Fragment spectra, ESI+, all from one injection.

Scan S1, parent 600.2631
(159.0764; 4)
(161.0975; 3)
(187.0773; 2)
(204.0771; 3)
(219.0997; 3)
(233.1279; 2)
(249.1118; 100) C14H17O4+
(250.1154; 17)
(251.1280; 7) C14H19O4+
(267.1230; 32) C14H19O5+
(268.1310; 4)
(339.1836; 2)
Call: Putatively Lyoniresinol 9'-glucoside (C28H38O13, [M+NH4]+): COc1cc(C2c3c(cc(OC)c(O)c3OC)CC(CO)C2COC2OC(CO)C(O)C(O)C2O)cc(OC)c1O The spectrum does not separate it from COc1cc(C2c3cc(OC)c(OC4OC(CO)C(O)C(O)C4O)c(OC)c3CC(CO)C2CO)cc(OC)c1O. (Lignan glycosides). Elutes at 152 s.

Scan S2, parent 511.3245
(156.0089; 3)
(163.0722; 2)
(167.0720; 4)
(181.0495; 9) C9H9O4+
(265.1396; 22) C13H22NaO4+
(266.1452; 2)
(267.1565; 100) C13H24NaO4+
(268.1591; 14)
(285.0165; 3)
(315.1231; 3)
Call: Ion formula C26H48NaO8+; adduct and structure open. Elutes at 148 s.

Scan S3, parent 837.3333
(167.0701; 39) C9H11O3+
(173.0594; 33) C11H9O2+
(190.0626; 20) C11H10O3+•
(205.0862; 70) C12H13O3+
(206.0881; 11)
(217.0858; 22) C13H13O3+
(218.0876; 8)
(219.0985; 9)
(223.0978; 7)
(235.0959; 30) C13H15O4+
(236.0998; 7)
(247.0965; 14) C14H15O4+
(265.1068; 100) C14H17O5+
(266.1117; 20)
(315.0857; 13) C17H15O6+
(330.1098; 33) C18H18O6+•
(331.1138; 11)
(351.1246; 6)
(371.1480; 9) C21H23O6+
(383.1490; 22) C22H23O6+
(401.1599; 66) C22H25O7+
(402.1612; 17)
Call: Ion formula C44H53O16+; adduct and structure open. Elutes at 175 s.

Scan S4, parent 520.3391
(93.0673; 7)
(104.1059; 24) C5H14NO+
(121.1003; 6) C9H13+
(125.0971; 5)
(141.0905; 6) C8H13O2+
(147.1154; 4)
(184.0724; 65) C5H15NO4P+
(185.0782; 7)
(258.1099; 4) C8H21NO6P+
(387.2385; 5)
(413.1453; 6)
(415.1746; 6)
(449.1689; 6)
(454.1712; 31)
(455.1691; 6)
(472.1817; 17)
(474.1782; 7)
(477.1912; 6)
(485.3491; 7)
(502.3244; 6)
(503.3357; 5)
(520.3398; 100) C26H51NO7P+ precursor
Call: [M+H]+ of LPC 18:2, C26H50NO7P (rule-based lipid annotation). Elutes at 350 s.

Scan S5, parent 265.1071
(117.0654; 6)
(131.0475; 7)
(145.0643; 38) C10H9O+
(156.0534; 7)
(159.0825; 8)
(173.0599; 59) C11H9O2+ (C3H8O3 lost)
(174.0643; 15)
(175.0385; 10) C10H7O3+ (C4H10O2 lost)
(175.0690; 8)
(190.0610; 53) C11H10O3+•
(191.0663; 14)
(205.0858; 100) C12H13O3+ (C2H4O2 lost)
(205.1496; 7)
(206.0879; 27)
(209.1152; 6)
(215.0775; 6)
(217.0857; 43) C13H13O3+ (CH4O2 lost)
(218.0875; 12)
(223.0995; 6)
(235.0993; 12)
(236.1038; 8)
(247.1352; 6)
Call: Ion formula C14H17O5+; adduct and structure open. Elutes at 208 s.

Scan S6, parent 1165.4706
(219.1006; 2)
(233.1146; 2)
(249.1125; 100) C14H17O4+
(250.1153; 15)
(251.1255; 5)
(267.1225; 72) C14H19O5+
(268.1242; 9)
(269.1262; 2)
(421.1831; 6) C22H29O8+
(429.1761; 3)
Call: Ion formula C56H77O26+; adduct and structure open. Class: Lignan glycosides. Elutes at 153 s.
Structure candidates for C28H38O13 [2M+H]+, most likely first: Lyoniresinol 9'-glucoside, COc1cc(C2c3c(cc(OC)c(O)c3OC)CC(CO)C2COC2OC(CO)C(O)C(O)C2O)cc(OC)c1O 0.30 | Lyoniresinol 9-glucoside, COc1cc(C2c3c(cc(OC)c(O)c3OC)CC(COC3OC(CO)C(O)C(O)C3O)C2CO)cc(OC)c1O 0.12 | COc1cc(C2c3c(cc(OC)c(OC)c3O)CC(COC3OC(CO)C(O)C(O)C3O)C2CO)cc(O)c1OC 0.03 | none of these 0.55

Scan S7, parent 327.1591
(103.0532; 5) C8H7+
(121.0637; 9) C8H9O+
(131.0487; 5) C9H7O+
(133.0647; 34) C9H9O+
(135.0805; 5) C9H11O+
(137.0594; 100) C8H9O2+
(138.0620; 8)
(139.0724; 5)
(145.0640; 8) C10H9O+
(147.0812; 5)
(151.0749; 17) C9H11O2+
(163.0752; 57) C10H11O2+
(164.0794; 9)
(181.0512; 6)
(187.0753; 4) C12H11O2+
(203.1071; 6)
(263.1100; 6)
(295.1318; 47) C19H19O3+ (CH4O lost)
(296.1347; 8)
(325.1638; 17)
(325.1985; 25)
(327.1584; 71) C20H23O4+ precursor
Call: Ion formula C20H23O4+; adduct and structure open. Elutes at 169 s.

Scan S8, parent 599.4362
(115.0743; 11) C6H11O2+
(117.0899; 100) C6H13O2+
(123.0769; 5)
(125.0972; 9)
(171.1019; 12) C9H15O3+
(175.1329; 75) C9H19O3+
(176.1336; 8)
(189.1144; 8)
(227.1271; 10) C12H19O4+
(233.1749; 41) C12H25O4+
(234.1803; 6)
(265.1668; 7)
(283.1577; 6)
(291.2162; 24) C15H31O5+
(349.2586; 13) C18H37O6+
(413.2102; 6)
(415.2346; 8)
(565.3711; 6)
(582.3347; 6)
(596.3135; 56)
(597.3138; 24)
(599.4407; 26) C30H63O11+ precursor
Call: [M+H]+ of C30H62O11: PPG (10), CC(O)COC(C)COC(C)COC(C)COC(C)COC(C)COC(C)COC(C)COC(C)COC(C)CO, or an isomer much like it. Class: Organooxygen compounds. Elutes at 290 s.
Structure candidates for C30H62O11 [M+H]+, most likely first: PPG (10), CC(O)COC(C)COC(C)COC(C)COC(C)COC(C)COC(C)COC(C)COC(C)COC(C)CO 0.42 | CC(O)COC(C)COC(C)COC(C)COC(C)COCC(C)OCC(C)OCC(C)OCC(C)OCC(C)O 0.13 | none of these 0.45

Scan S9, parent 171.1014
(79.0533; 2) C6H7+ (C3H8O3 lost)
(81.0691; 5) C6H9+ (C3H6O3 lost)
(83.0475; 5)
(85.0640; 12) C5H9O+ (C4H6O2 lost)
(87.0451; 2)
(91.0501; 2)
(93.0337; 4) C6H5O+ (C3H10O2 lost)
(93.0681; 5)
(97.1019; 3)
(99.0443; 32) C5H7O2+ (C4H8O lost)
(101.0231; 42) C4H5O3+ (C5H10 lost)
(105.0675; 2)
(107.0851; 34) C8H11+ (CH2O2 + H2O lost)
(109.0637; 2) C7H9O+ (C2H6O2 lost)
(109.1014; 2)
(111.0435; 28) C6H7O2+ (C3H8O lost)
(115.0371; 6)
(125.0958; 15) C8H13O+ (CH2O2 lost)
(126.0988; 2)
(135.0793; 10) C9H11O+ (2 H2O lost)
(153.0904; 13) C9H13O2+ (H2O lost)
(171.1022; 100) C9H15O3+ precursor
Call: Ion formula C9H15O3+; adduct and structure open. Possibly formed in the source. Elutes at 233 s.

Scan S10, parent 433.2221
(87.0430; 7) C4H7O2+
(107.0485; 40) C7H7O+
(131.0480; 30) C9H7O+
(133.0525; 6)
(133.0639; 9) C9H9O+
(147.0797; 14) C10H11O+
(149.0594; 9) C9H9O2+
(159.0809; 9) C11H11O+
(173.0615; 12)
(187.1118; 22) C13H15O+
(189.1290; 9)
(203.0709; 10)
(213.1239; 7)
(239.0921; 10)
(307.1674; 100) C21H23O2+
(308.1731; 19)
(319.1679; 10) C22H23O2+
(349.1805; 33)
(361.1776; 28) C24H25O3+ (H8O4 lost)
(379.1905; 14) C24H27O4+ (3 H2O lost)
(431.2257; 6)
(433.2216; 14) C24H33O7+ precursor
Call: C24H33O7+; most likely C24H32O7 as [M+H]+. No structure assigned. Elutes at 207 s.

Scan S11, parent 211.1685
(81.0693; 5) C6H9+
(83.0852; 4) C6H11+
(93.0694; 9) C7H9+
(95.0863; 12)
(97.0633; 9)
(99.0435; 28) C5H7O2+
(99.0793; 12) C6H11O+
(100.0475; 5)
(107.0838; 15)
(111.0826; 4)
(119.0840; 13)
(123.1165; 9) C9H15+ (C4H8O2 lost)
(133.1007; 26) C10H13+ (C3H10O2 lost)
(135.1158; 100) C10H15+ (C3H8O2 lost)
(136.1196; 14)
(141.0908; 24) C8H13O2+ (C5H10 lost)
(153.1269; 9) C10H17O+ (C3H6O lost)
(175.1150; 5)
(175.1481; 57) C13H19+ (2 H2O lost)
(193.1219; 7)
(193.1597; 24)
(211.1685; 24) C13H23O2+ precursor
Call: C13H23O2+; most likely C13H22O2 as [M+H]+. No structure assigned. Elutes at 222 s.

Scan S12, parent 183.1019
(93.0683; 2)
(95.0837; 7)
(97.0639; 4) C6H9O+ (C4H6O2 lost)
(99.0424; 4)
(109.1001; 2) C8H13+ (C2H2O3 lost)
(119.0835; 2)
(123.0793; 8) C8H11O+ (C2H4O2 lost)
(125.0588; 18) C7H9O2+ (C3H6O lost)
(133.0283; 3)
(137.0636; 4)
(137.0953; 9) C9H13O+ (CH2O2 lost)
(141.0897; 3) C8H13O2+ (C2H2O lost)
(141.9592; 2)
(147.0783; 2)
(155.0665; 2)
(155.1068; 11) C9H15O2+ (CO lost)
(159.9694; 3)
(165.0564; 3)
(165.0899; 37) C10H13O2+ (H2O lost)
(166.0954; 2)
(167.1059; 2)
(183.1013; 100) C10H15O3+ precursor
Call: Ion formula C10H15O3+; adduct and structure open. Elutes at 79 s.

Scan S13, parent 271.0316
(92.0524; 3)
(108.0434; 18) C6H6NO+
(116.0289; 5)
(156.0114; 100) C6H6NO2S+ (*S(=O)(=O)c1ccc(N)cc1)
(157.0146; 9)
(158.0054; 2)
(176.0353; 2)
(271.0320; 61) C9H11N4O2S2+ precursor
Call: sulfamethizole, C9H10N4O2S2, [M+H]+, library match (level 2). SMILES c1(NS(=O)(=O)c2ccc(N)cc2)nnc(C)s1. Elutes at 125 s.

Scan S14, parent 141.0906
(81.0699; 8) C6H9+ (C2H4O2 lost)
(85.0274; 5) C4H5O2+ (C4H8 lost)
(95.0467; 8)
(95.0846; 13) C7H11+ (CH2O2 lost)
(96.0381; 4)
(96.0884; 4)
(97.0649; 100) C6H9O+ (C2H4O lost)
(98.0662; 16)
(99.0717; 4)
(109.0300; 5)
(109.0587; 5)
(112.0767; 5)
(115.9305; 4)
(122.0209; 7)
(122.0340; 7)
(123.0447; 12)
(123.0761; 5)
(124.0388; 6)
(130.0895; 4)
(141.0907; 64) C8H13O2+ precursor
Call: Ion formula C8H13O2+; adduct and structure open. Elutes at 32 s.

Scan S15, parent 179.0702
(79.0534; 1) C6H7+
(83.0414; 1)
(91.0531; 2) C7H7+ benzyl/tropylium
(105.0713; 1)
(108.0658; 1)
(110.0358; 1)
(115.0517; 2)
(118.0449; 2)
(119.0487; 8) C8H7O+ (C2H4O2 lost)
(123.0065; 1)
(123.0447; 1) C7H7O2+ (*c1ccc(O)c(OC)c1)
(133.0658; 4)
(136.0500; 3)
(137.0613; 1)
(138.0312; 1)
(146.0371; 4)
(147.0433; 21) C9H7O2+ coumaroyl acylium
(148.0461; 2)
(161.0591; 16) C10H9O2+ (H2O lost)
(161.0980; 1)
(164.0497; 1)
(179.0701; 100) C10H11O3+ precursor
Call: C10H10O3, seen as [M+H]+. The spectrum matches Coniferyl aldehyde, Oc1ccc(C=CC=O)cc1OC (MSI level 2). Class: Benzenoids > Phenols. Elutes at 168 s.

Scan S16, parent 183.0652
(95.0480; 21) C6H7O+ (C3H4O3 lost)
(123.0433; 78) C7H7O2+ (C2H4O2 lost)
(124.0462; 4)
(125.0185; 3)
(140.0462; 16) C7H8O3+•
(141.0456; 2)
(141.9570; 3)
(147.0796; 2)
(155.0696; 68) C8H11O3+ (CO lost)
(156.0733; 2)
(165.0887; 3)
(167.1053; 3)
(183.0656; 100) C9H11O4+ precursor
Call: Neutral formula C9H10O4 ([M+H]+); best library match Syringaldehyde, SMILES COc1cc(C=O)cc(OC)c1O. Belongs to Benzenoids > Phenols. Elutes at 142 s.

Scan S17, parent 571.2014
(155.0693; 3)
(156.0111; 8)
(157.0119; 2)
(167.0706; 4) C9H11O3+
(181.0493; 100) C9H9O4+
(182.0528; 16)
(199.0600; 7) C9H11O5+
(223.0952; 2)
(241.0692; 3)
(283.0789; 2)
(283.1468; 2)
(285.0198; 13)
(287.0171; 6)
(295.1211; 3)
(319.1147; 3)
(320.1222; 2)
(325.0925; 3)
(326.0939; 2)
(337.1306; 3)
(343.0995; 10)
(344.1054; 3)
Call: C26H35O14+; most likely C26H34O14 as [M+H]+. No structure assigned. Elutes at 150 s.

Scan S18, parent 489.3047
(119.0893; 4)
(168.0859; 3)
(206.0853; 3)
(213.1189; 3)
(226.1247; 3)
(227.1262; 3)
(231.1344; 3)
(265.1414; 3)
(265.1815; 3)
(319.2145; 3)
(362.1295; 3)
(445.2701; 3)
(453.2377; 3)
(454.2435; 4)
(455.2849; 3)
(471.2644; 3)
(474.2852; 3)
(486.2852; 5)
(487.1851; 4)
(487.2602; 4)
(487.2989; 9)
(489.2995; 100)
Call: Unknown. Elutes at 277 s.

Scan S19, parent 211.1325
(93.0698; 14) C7H9+
(95.0846; 14) C7H11+
(101.0574; 9)
(107.0846; 15) C8H11+
(119.0355; 10)
(125.0586; 46) C7H9O2+ (C5H10O lost)
(135.0437; 12)
(137.0618; 14)
(142.0767; 9)
(150.0613; 9)
(161.0938; 11)
(165.1217; 10)
(171.0840; 15)
(175.1117; 20) C12H15O+ (2 H2O lost)
(177.1010; 10)
(183.1454; 10)
(193.0964; 12)
(193.1226; 100) C12H17O2+ (H2O lost)
(195.1075; 19)
(201.1003; 18)
(209.0992; 11)
(211.1322; 99) C12H19O3+ precursor
Call: Ion formula C12H19O3+; adduct and structure open. Elutes at 157 s.

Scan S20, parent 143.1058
(80.0575; 7)
(81.0687; 21) C6H9+ (C2H6O2 lost)
(83.0458; 5)
(83.0848; 58) C6H11+ (C2H4O2 lost)
(85.0682; 8)
(94.0638; 5)
(97.1002; 79) C7H13+ (CH2O2 lost)
(102.0928; 4)
(107.0843; 14) C8H11+ (2 H2O lost)
(125.0950; 100) C8H13O+ (H2O lost)
(143.1063; 67) C8H15O2+ precursor
Call: C8H15O2+; most likely C8H14O2 as [M+H]+. No structure assigned. Class: Lactones. Elutes at 149 s.
Structure candidates for C8H14O2 [M+H]+, most likely first: CCCC1CCCC(=O)O1 0.21 | gamma-Octanolactone, CCCCC1CCC(=O)O1 0.12 | none of these 0.67

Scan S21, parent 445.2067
(187.1112; 2) C13H15O+
(193.0868; 6)
(217.1208; 3) C14H17O2+
(229.1226; 2) C15H17O2+
(235.1324; 2) C14H19O3+
(247.1328; 19) C15H19O3+
(265.1435; 100) C15H21O4+
(266.1472; 15)
(267.1515; 2)
Call: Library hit: CC(C=CC1(O)C2(C)COC1(C)CC(OC1OC(CO)C(O)C(O)C1O)C2)=CC(=O)O; C21H32O10; [M+H]+. A positional isomer or stereoisomer could give the same spectrum. Elutes at 140 s.

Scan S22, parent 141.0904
(81.0699; 9) C6H9+ (C2H4O2 lost)
(82.0719; 3)
(85.0633; 8)
(91.0292; 3)
(95.0483; 3)
(95.0849; 6) C7H11+ (CH2O2 lost)
(97.0641; 100) C6H9O+ (C2H4O lost)
(98.0674; 3)
(99.0789; 3)
(109.0424; 8)
(112.0437; 3)
(113.0963; 12) C7H13O+ (CO lost)
(118.0472; 4)
(123.0799; 10) C8H11O+ (H2O lost)
(125.0955; 8)
(126.0437; 2)
(127.0506; 3)
(141.0910; 61) C8H13O2+ precursor
Call: Ion formula C8H13O2+; adduct and structure open. Elutes at 58 s.

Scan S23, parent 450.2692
(93.0692; 3)
(97.0985; 3)
(125.0968; 12)
(135.0807; 5) C9H11O+
(165.0912; 5) C10H13O2+
(166.0934; 3)
(171.1035; 9)
(189.1108; 12) C9H17O4+
(191.1028; 3)
(208.7864; 3)
(227.1260; 52)
(228.1319; 10)
(235.1993; 3)
(245.1381; 100) C12H21O5+
(246.1411; 7)
(249.1033; 3)
(397.2230; 22)
(398.2267; 3)
(415.2314; 54) C21H35O8+ (H2O + NH3 lost)
(416.2286; 7) C20H34NO8+ (CH6O lost)
(447.2655; 8)
(448.2416; 9)
Call: Tentative composition C21H40NO9+. Elutes at 248 s.

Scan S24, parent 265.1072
(115.0529; 13) C9H7+
(117.0693; 7) C9H9+
(125.0577; 4)
(145.0648; 33) C10H9O+
(146.0708; 4)
(149.0953; 6) C10H13O+
(167.0706; 5) C9H11O3+ (C5H6O2 lost)
(173.0599; 60) C11H9O2+ (C3H8O3 lost)
(174.0663; 7)
(190.0626; 47) C11H10O3+•
(191.0638; 5)
(203.0691; 13) C12H11O3+ (C2H6O2 lost)
(204.0743; 5)
(205.0858; 100) C12H13O3+ (C2H4O2 lost)
(206.0886; 14)
(209.1177; 26)
(217.0866; 23)
(218.0884; 7)
(223.0969; 10)
(235.0960; 10) C13H15O4+ (CH2O lost)
(247.0934; 4)
(249.1494; 15)
Call: Ion formula C14H17O5+; adduct and structure open. Elutes at 174 s.

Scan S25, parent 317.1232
(167.0702; 40) C9H11O3+
(178.0614; 14) C10H10O3+•
(181.0854; 9) C10H13O3+
(182.0580; 33)
(185.0816; 25)
(192.0773; 9)
(194.0571; 69) C10H10O4+•
(195.0637; 17) C10H11O4+
(197.0810; 86) C10H13O4+
(198.0848; 19)
(209.0808; 100) C11H13O4+
(210.0841; 14)
(219.0970; 9)
(221.0824; 9)
(223.0966; 9) C12H15O4+ (C2H6O4 lost)
(227.0919; 58)
(235.0978; 17)
(251.0923; 25)
(263.0910; 46) C14H15O5+ (3 H2O lost)
(281.1028; 89)
(282.1047; 9)
(299.1133; 14)
Call: C14H21O8+; most likely C14H20O8 as [M+H]+. No structure assigned. Elutes at 120 s.
